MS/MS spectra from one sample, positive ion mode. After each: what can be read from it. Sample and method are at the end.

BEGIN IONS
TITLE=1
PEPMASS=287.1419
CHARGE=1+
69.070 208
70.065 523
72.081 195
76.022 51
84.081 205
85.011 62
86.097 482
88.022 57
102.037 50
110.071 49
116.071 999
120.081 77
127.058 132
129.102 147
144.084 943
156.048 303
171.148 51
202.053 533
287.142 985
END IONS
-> C13H23N2O3S+; most likely C13H22N2O3S as [M+H]+. No structure assigned. Class: Carboxylic acids and derivatives. RT 2.6 min.
Ranked candidates for C13H22N2O3S [M+H]+: CC(C)(C)C1NC(C(=O)N2CCCC2C(=O)O)CS1 (in silico), p=8%; CC(C)CC1NC(C(=O)N2CCCC2C(=O)O)CS1 (in silico), p=7%; something else, p=85%
Fragment ions: 287.142 = C13H23N2O3S+ (precursor); 202.053 = C8H12NO3S+ (loss of C5H11N); 156.048 = C7H10NOS+ (loss of C6H13NO2); 144.084 = C7H14NS+ (loss of C6H9NO3); 129.102 = C6H13N2O+ (loss of C7H10O2S); 127.058 = C7H11S+ (loss of C6H12N2O3); 120.081 = C8H10N+ (loss of C5H13NO3S); 116.071 = C5H10NO2+ (loss of C8H13NOS); 102.037 = C4H8NS+ (loss of C9H15NO3); 88.022 = C3H6NS+ (loss of C10H17NO3); 86.097 = C5H12N+; 85.011 = C4H5S+; 84.081 = C5H10N+; 76.022 = C2H6NS+; 72.081 = C4H10N+; 70.065 = C4H8N+; 69.070 = C5H9+

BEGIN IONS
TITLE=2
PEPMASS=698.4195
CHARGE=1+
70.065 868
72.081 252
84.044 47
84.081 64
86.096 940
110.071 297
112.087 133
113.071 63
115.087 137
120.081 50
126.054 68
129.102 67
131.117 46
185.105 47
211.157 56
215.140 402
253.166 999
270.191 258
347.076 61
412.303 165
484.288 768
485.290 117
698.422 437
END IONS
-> C31H56N9O9+; most likely C31H55N9O9 as [M+H]+. No structure assigned. Class: Polypeptides. RT 2.6 min.
Fragment ions: 698.422 = C31H56N9O9+ (precursor); 484.288 = C21H38N7O6+; 347.076 = C17H15O8+; 215.140 = C10H19N2O3+; 131.117 = C6H15N2O+; 129.102 = C6H13N2O+; 126.054 = C6H8NO2+; 120.081 = C8H10N+; 115.087 = C5H11N2O+; 113.071 = C5H9N2O+; 112.087 = C5H10N3+; 110.071 = C5H8N3+; 86.096 = C5H12N+; 84.081 = C5H10N+; 84.044 = C4H6NO+; 72.081 = C4H10N+; 70.065 = C4H8N+

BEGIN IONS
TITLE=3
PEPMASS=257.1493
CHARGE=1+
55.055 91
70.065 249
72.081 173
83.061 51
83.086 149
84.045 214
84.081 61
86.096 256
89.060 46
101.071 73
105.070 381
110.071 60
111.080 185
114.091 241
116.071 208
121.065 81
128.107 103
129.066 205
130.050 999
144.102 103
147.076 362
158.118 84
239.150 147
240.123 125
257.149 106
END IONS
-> C12H21N2O4+; most likely C12H20N2O4 as [M+H]+. No structure assigned. Class: Carboxylic acids and derivatives. RT 2.6 min.
Ranked candidates for C12H20N2O4 [M+H]+: N(2)-[(2E)-3-methylhex-2-enoyl]-glutamine, CCCC(C)=CC(=O)NC(CCC(N)=O)C(=O)O, p=18%; 5-amino-2-(hept-2-enoylamino)-5-oxopentanoic acid, CCCCC=CC(=O)NC(CCC(N)=O)C(=O)O (in silico), p=9%; something else, p=73%
Fragment ions: 257.149 = C12H21N2O4+ (precursor); 240.123 = C12H18NO4+ (loss of NH3); 158.118 = C8H16NO2+ (loss of C4H5NO2); 147.076 = C5H11N2O3+ (loss of C7H10O); 144.102 = C7H14NO2+ (loss of C5H7NO2); 130.050 = C5H8NO3+ (loss of C7H13NO); 129.066 = C5H9N2O2+ (loss of C7H12O2); 128.107 = C7H14NO+ (loss of C5H7NO3); 121.065 = C8H9O+ (loss of C4H12N2O3); 116.071 = C5H10NO2+ (loss of C7H11NO2); 114.091 = C6H12NO+ (loss of C6H9NO3); 111.080 = C7H11O+ (loss of C5H10N2O3); 105.070 = C8H9+ (loss of C4H12N2O4); 101.071 = C4H9N2O+ (loss of C8H12O3); 89.060 = C4H9O2+ (loss of C8H12N2O2); 86.096 = C5H12N+ (loss of C7H9NO4); 84.081 = C5H10N+ (loss of C7H11NO4); 84.045 = C4H6NO+ (loss of C8H15NO3); 83.086 = C6H11+ (loss of C6H10N2O4); 83.061 = C4H7N2+ (loss of C8H14O4); 72.081 = C4H10N+ (loss of C8H11NO4); 70.065 = C4H8N+ (loss of C8H13NO4); 55.055 = C4H7+

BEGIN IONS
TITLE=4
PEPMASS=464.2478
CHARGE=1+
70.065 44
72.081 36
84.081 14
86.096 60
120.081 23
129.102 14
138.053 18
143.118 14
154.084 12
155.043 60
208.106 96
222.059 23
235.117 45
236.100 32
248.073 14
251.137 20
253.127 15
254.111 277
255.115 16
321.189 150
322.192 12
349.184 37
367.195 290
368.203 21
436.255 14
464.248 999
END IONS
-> C20H35N5NaO6+; most likely C20H35N5O6 as [M+Na]+. No structure assigned. RT 2.7 min.
Fragment ions: 464.248 = C20H35N5NaO6+ (precursor); 436.255 = C19H35N5NaO5+ (loss of CO); 367.195 = C15H28N4NaO5+ (loss of C5H7NO); 349.184 = C15H26N4NaO4+ (loss of C5H9NO2); 321.189 = C14H26N4NaO3+ (loss of C6H9NO3); 254.111 = C9H17N3NaO4+; 253.127 = C9H18N4NaO3+; 251.137 = C11H20N2NaO3+; 236.100 = C9H15N3NaO3+; 235.117 = C9H16N4NaO2+; 208.106 = C8H15N3NaO2+; 155.043 = C4H8N2NaO3+; 154.084 = C6H13NNaO2+; 143.118 = C7H15N2O+; 138.053 = C5H9NNaO2+; 129.102 = C6H13N2O+; 120.081 = C8H10N+; 86.096 = C5H12N+; 84.081 = C5H10N+; 72.081 = C4H10N+; 70.065 = C4H8N+

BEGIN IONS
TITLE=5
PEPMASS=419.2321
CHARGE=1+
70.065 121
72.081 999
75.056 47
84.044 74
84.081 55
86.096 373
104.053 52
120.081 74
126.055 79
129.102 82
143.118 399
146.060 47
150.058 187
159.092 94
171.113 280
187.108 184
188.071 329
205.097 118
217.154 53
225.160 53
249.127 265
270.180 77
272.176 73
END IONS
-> C18H35N4O5S+; most likely C18H34N4O5S as [M+H]+. No structure assigned. RT 2.7 min.
Ranked candidates for C18H34N4O5S [M+H]+: CCC(C)C(NC(=O)CN)C(=O)NC(C(=O)NC(CCSC)C(=O)O)C(C)C (in silico), p=19%; something else, p=81%
Fragment ions: 272.176 = C16H22N3O+ (loss of C2H13NO4S); 270.180 = C13H24N3O3+ (loss of C5H11NO2S); 249.127 = C10H21N2O3S+ (loss of C8H14N2O2); 225.160 = C12H21N2O2+ (loss of C6H14N2O3S); 217.154 = C10H21N2O3+; 205.097 = C11H13N2O2+; 188.071 = C11H10NO2+; 187.108 = C8H15N2O3+; 171.113 = C8H15N2O2+; 159.092 = C10H11N2+; 150.058 = C5H12NO2S+; 146.060 = C9H8NO+; 143.118 = C7H15N2O+; 129.102 = C6H13N2O+; 126.055 = C6H8NO2+; 120.081 = C8H10N+; 104.053 = C4H10NS+; 86.096 = C5H12N+; 84.081 = C5H10N+; 84.044 = C4H6NO+; 75.056 = C2H7N2O+; 72.081 = C4H10N+; 70.065 = C4H8N+

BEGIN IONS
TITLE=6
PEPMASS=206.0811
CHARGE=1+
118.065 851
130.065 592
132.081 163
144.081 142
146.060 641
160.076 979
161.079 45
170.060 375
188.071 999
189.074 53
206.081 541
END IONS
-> Neutral formula C11H11NO3 ([M+H]+); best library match Indolelactic acid, SMILES O=C(O)C(O)Cc1c[nH]c2ccccc12. A positional isomer or stereoisomer could give the same spectrum. Class: Organoheterocyclic compounds / Indoles and derivatives. RT 2.7 min.
Fragment ions: 206.081 = C11H12NO3+ (precursor); 188.071 = C11H10NO2+ (loss of H2O); 170.060 = C11H8NO+ (loss of 2 H2O); 160.076 = C10H10NO+ (loss of CH2O2); 146.060 = C9H8NO+ (loss of C2H4O2); 144.081 = C10H10N+ (loss of CH2O3); 132.081 = C9H10N+ (loss of C2H2O3); 130.065 = C9H8N+ indolylmethyl (quinolinium); 118.065 = C8H8N+ (loss of C3H4O3)

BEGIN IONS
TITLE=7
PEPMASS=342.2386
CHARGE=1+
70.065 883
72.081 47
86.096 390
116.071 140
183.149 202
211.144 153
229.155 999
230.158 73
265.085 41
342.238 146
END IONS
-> Level 2: diprotin A | C17H31N3O4 | [M+H]+ | C(NC(=O)C1CCCN1C(=O)C(N)C(C)CC)(C(=O)O)C(C)CC Isomers are not excluded. Class: Organic acids and derivatives / Carboxylic acids and derivatives. RT 2.7 min.
Fragment ions: 342.238 = C17H32N3O4+ (precursor); 229.155 = C11H21N2O3+ (loss of C6H11NO); 211.144 = C11H19N2O2+ (loss of C6H13NO2); 183.149 = C10H19N2O+ (loss of C7H13NO3); 116.071 = C5H10NO2+; 86.096 = C5H12N+; 72.081 = C4H10N+; 70.065 = C4H8N+

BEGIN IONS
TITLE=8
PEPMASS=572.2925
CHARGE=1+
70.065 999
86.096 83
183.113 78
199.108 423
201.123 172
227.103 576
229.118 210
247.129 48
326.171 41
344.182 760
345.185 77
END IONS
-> C25H42N5O10+; most likely C25H41N5O10 as [M+H]+. No structure assigned. Class: Polypeptides. RT 2.8 min.
Fragment ions: 344.182 = C15H26N3O6+; 326.171 = C15H24N3O5+; 247.129 = C10H19N2O5+; 229.118 = C10H17N2O4+; 227.103 = C10H15N2O4+; 201.123 = C9H17N2O3+; 199.108 = C9H15N2O3+; 183.113 = C9H15N2O2+; 86.096 = C5H12N+; 70.065 = C4H8N+

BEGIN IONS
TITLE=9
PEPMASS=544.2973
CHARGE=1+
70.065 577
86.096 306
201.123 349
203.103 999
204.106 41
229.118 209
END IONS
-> Ion formula C24H42N5O9+; adduct and structure open. Class: Polypeptides. RT 2.8 min.
Fragment ions: 229.118 = C10H17N2O4+; 203.103 = C8H15N2O4+; 201.123 = C9H17N2O3+; 86.096 = C5H12N+; 70.065 = C4H8N+

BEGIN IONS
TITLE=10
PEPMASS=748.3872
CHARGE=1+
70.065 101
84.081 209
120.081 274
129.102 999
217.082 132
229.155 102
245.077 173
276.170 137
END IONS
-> Ion formula C35H54N7O11+; adduct and structure open. Class: Polypeptides. RT 2.8 min.
Fragment ions: 276.170 = C15H22N3O2+; 245.077 = C9H13N2O6+; 229.155 = C11H21N2O3+; 217.082 = C8H13N2O5+; 129.102 = C6H13N2O+; 120.081 = C8H10N+; 84.081 = C5H10N+; 70.065 = C4H8N+

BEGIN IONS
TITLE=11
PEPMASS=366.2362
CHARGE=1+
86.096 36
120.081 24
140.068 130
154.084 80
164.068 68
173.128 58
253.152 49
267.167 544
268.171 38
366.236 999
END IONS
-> C17H33N3NaO4+; most likely C17H33N3O4 as [M+Na]+. No structure assigned. RT 2.8 min.
Fragment ions: 366.236 = C17H33N3NaO4+ (precursor); 267.167 = C12H24N2NaO3+ (loss of C5H9NO); 253.152 = C11H22N2NaO3+ (loss of C6H11NO); 173.128 = C8H17N2O2+ (loss of C9H16NNaO2); 164.068 = C7H11NNaO2+; 154.084 = C6H13NNaO2+; 140.068 = C5H11NNaO2+; 120.081 = C8H10N+; 86.096 = C5H12N+

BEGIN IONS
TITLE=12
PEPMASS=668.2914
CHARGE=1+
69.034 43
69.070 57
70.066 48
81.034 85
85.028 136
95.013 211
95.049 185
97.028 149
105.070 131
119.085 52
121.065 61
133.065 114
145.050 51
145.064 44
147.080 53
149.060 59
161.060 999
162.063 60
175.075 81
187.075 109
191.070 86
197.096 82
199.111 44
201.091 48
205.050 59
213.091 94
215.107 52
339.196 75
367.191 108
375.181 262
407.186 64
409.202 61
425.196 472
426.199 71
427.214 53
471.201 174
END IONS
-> C32H46NO14+; most likely C32H42O14 as [M+NH4]+. No structure assigned. RT 2.9 min.
Ranked candidates for C32H42O14 [M+NH4]+: CC1(C)OC2CC(=O)OCC23C1CC(=O)C1(C)C3CCC(C)(C(OC2OC(CO)C(O)C(O)C2O)c2ccoc2)C12OC2C(=O)O, p=47%; Ichangin 4-glucoside, CC(C)(O)C1CC(=O)C2(C)C(CCC3(C)C(c4ccoc4)OC(=O)C4OC432)C12COC(=O)CC2OC1OC(CO)C(O)C(O)C1O, p=8%; CC(C)(OC1OC(CO)C(O)C(O)C1O)C1CC(=O)C2(C)C(CCC3(C)C(c4ccoc4)OC(=O)C4OC432)C12COC(=O)CC2O, p=3%; something else, p=42%
Fragment ions: 471.201 = C26H31O8+ (loss of C6H15NO6); 425.196 = C25H29O6+; 409.202 = C25H29O5+; 375.181 = C21H27O6+; 367.191 = C23H27O4+; 339.196 = C22H27O3+; 215.107 = C14H15O2+; 213.091 = C14H13O2+; 205.050 = C11H9O4+; 201.091 = C13H13O2+; 199.111 = C14H15O+; 197.096 = C14H13O+; 191.070 = C11H11O3+; 187.075 = C12H11O2+; 175.075 = C11H11O2+; 161.060 = C10H9O2+; 149.060 = C9H9O2+; 147.080 = C10H11O+; 145.064 = C10H9O+; 145.050 = C6H9O4+; 133.065 = C9H9O+; 121.065 = C8H9O+; 119.085 = C9H11+; 105.070 = C8H9+; 97.028 = C5H5O2+; 95.049 = C6H7O+; 95.013 = C5H3O2+; 85.028 = C4H5O2+; 81.034 = C5H5O+; 69.070 = C5H9+; 69.034 = C4H5O+

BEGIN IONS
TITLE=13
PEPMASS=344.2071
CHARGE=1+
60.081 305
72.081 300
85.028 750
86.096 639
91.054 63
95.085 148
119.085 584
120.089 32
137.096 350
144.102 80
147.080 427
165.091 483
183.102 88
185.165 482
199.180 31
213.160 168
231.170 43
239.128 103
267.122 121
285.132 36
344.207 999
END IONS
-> CAR 10:2;O2, C17H29NO6, [M+H]+; acylcarnitine by its class-specific fragments. RT 2.9 min.
Fragment ions: 344.207 = C17H30NO6+ (precursor); 285.132 = C14H21O6+ (loss of C3H9N); 267.122 = C14H19O5+ (loss of C3H11NO); 239.128 = C13H19O4+ (loss of C4H11NO2); 183.102 = C10H15O3+ (loss of C7H15NO3); 165.091 = C10H13O2+ (loss of C7H17NO4); 147.080 = C10H11O+ (loss of C7H19NO5); 144.102 = C7H14NO2+; 137.096 = C9H13O+; 119.085 = C9H11+; 95.085 = C7H11+; 91.054 = C7H7+; 86.096 = C5H12N+; 85.028 = C4H5O2+; 72.081 = C4H10N+; 60.081 = C3H10N+

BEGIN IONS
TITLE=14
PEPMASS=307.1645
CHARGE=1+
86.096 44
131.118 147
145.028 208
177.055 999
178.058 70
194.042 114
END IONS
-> Neutral formula C16H22N2O4 ([M+H]+); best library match N-(4-acetamidobutyl)-3-(4-hydroxy-3-methoxyphenyl)prop-2-enamide, SMILES COc1cc(C=CC(=O)NCCCCNC(C)=O)ccc1O. Class: Cinnamic acids and derivatives. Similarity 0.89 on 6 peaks. RT 2.9 min.
Fragment ions: 177.055 = C10H9O3+ feruloyl acylium; 145.028 = C9H5O2+ (loss of C7H18N2O2); 131.118 = C6H15N2O+ (loss of C10H8O3)

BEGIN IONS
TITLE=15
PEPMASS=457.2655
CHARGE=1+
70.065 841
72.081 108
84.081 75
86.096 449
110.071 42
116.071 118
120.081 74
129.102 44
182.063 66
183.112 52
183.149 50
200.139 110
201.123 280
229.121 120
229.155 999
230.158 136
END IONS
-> Ion formula C21H37N4O7+; adduct and structure open. Class: Polypeptides. RT 2.9 min.
Fragment ions: 229.155 = C11H21N2O3+; 229.121 = C13H15N3O+•; 201.123 = C9H17N2O3+; 200.139 = C9H18N3O2+; 183.149 = C10H19N2O+; 183.112 = C9H15N2O2+; 129.102 = C6H13N2O+; 120.081 = C8H10N+; 116.071 = C5H10NO2+; 110.071 = C5H8N3+; 86.096 = C5H12N+; 84.081 = C5H10N+; 72.081 = C4H10N+; 70.065 = C4H8N+

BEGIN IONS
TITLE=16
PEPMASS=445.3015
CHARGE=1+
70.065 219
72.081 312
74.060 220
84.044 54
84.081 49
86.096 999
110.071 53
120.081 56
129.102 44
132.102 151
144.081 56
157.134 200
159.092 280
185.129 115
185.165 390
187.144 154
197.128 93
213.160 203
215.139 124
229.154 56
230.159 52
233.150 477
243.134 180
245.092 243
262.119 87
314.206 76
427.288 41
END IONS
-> C21H41N4O6+; most likely C21H40N4O6 as [M+H]+. No structure assigned. RT 3.0 min.
Fragment ions: 243.134 = C11H19N2O4+; 233.150 = C10H21N2O4+; 229.154 = C11H21N2O3+; 215.139 = C10H19N2O3+; 213.160 = C11H21N2O2+; 197.128 = C10H17N2O2+; 187.144 = C9H19N2O2+; 185.165 = C10H21N2O+; 185.129 = C9H17N2O2+; 159.092 = C10H11N2+; 157.134 = C8H17N2O+; 144.081 = C10H10N+; 132.102 = C6H14NO2+; 129.102 = C6H13N2O+; 120.081 = C8H10N+; 110.071 = C5H8N3+; 86.096 = C5H12N+; 84.081 = C5H10N+; 84.044 = C4H6NO+; 74.060 = C3H8NO+; 72.081 = C4H10N+; 70.065 = C4H8N+

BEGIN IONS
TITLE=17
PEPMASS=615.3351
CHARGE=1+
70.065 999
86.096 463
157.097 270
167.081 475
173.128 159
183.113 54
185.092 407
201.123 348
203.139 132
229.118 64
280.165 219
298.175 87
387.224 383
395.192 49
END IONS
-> C27H47N6O10+; most likely C27H46N6O10 as [M+H]+. No structure assigned. Class: Polypeptides. RT 3.0 min.
Fragment ions: 280.165 = C14H22N3O3+; 229.118 = C10H17N2O4+; 203.139 = C9H19N2O3+; 201.123 = C9H17N2O3+; 185.092 = C8H13N2O3+; 183.113 = C9H15N2O2+; 173.128 = C8H17N2O2+; 167.081 = C8H11N2O2+; 157.097 = C7H13N2O2+; 86.096 = C5H12N+; 70.065 = C4H8N+

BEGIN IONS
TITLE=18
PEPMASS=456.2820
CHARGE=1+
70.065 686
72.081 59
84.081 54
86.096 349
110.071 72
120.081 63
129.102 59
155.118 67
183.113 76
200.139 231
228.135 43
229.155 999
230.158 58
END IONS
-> Ion formula C21H38N5O6+; adduct and structure open. Class: Polypeptides. RT 3.0 min.
Fragment ions: 229.155 = C11H21N2O3+; 228.135 = C10H18N3O3+; 200.139 = C9H18N3O2+; 183.113 = C9H15N2O2+; 155.118 = C8H15N2O+; 129.102 = C6H13N2O+; 120.081 = C8H10N+; 110.071 = C5H8N3+; 86.096 = C5H12N+; 84.081 = C5H10N+; 72.081 = C4H10N+; 70.065 = C4H8N+

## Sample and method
Organism: Homo sapiens
Mass spectrometer: Q Exactive
Preparation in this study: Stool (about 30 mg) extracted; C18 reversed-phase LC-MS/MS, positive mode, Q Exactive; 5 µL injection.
Sample: clinical group: inflammatory bowel disease; method: C18 reversed-phase, positive mode, Q Exactive; material: feces
Data set: SEED - Hyperbaric
